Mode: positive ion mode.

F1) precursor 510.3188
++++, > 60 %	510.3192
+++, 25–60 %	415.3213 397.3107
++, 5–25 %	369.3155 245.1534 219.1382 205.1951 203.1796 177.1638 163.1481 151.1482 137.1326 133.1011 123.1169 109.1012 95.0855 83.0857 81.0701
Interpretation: The ion is C29H45NNaO5+. This ion alone may not settle the call. (p = 0.92). RT 274 s.
Peaks:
- 510.3192: C29H45NNaO5+ precursor
- 415.3213: C27H43O3+ loss of C2H2NNaO2
- 397.3107: C27H41O2+
- 369.3155: C26H41O+
- 245.1534: C16H21O2+
- 219.1382: C14H19O2+
- 205.1951: C15H25+
- 203.1796: C15H23+
- 177.1638: C13H21+
- 163.1481: C12H19+
- 151.1482: C11H19+
- 137.1326: C10H17+
- 133.1011: C10H13+
- 123.1169: C9H15+
- 109.1012: C8H13+
- 95.0855: C7H11+
- 83.0857: C6H11+
- 81.0701: C6H9+

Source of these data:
Source given for the study: environmental samples
Mass spectrometer: Q Exactive
Preparation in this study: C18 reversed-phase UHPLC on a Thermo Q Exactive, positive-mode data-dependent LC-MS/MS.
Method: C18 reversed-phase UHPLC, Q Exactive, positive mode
Data set: EMP 500 Metabolomics
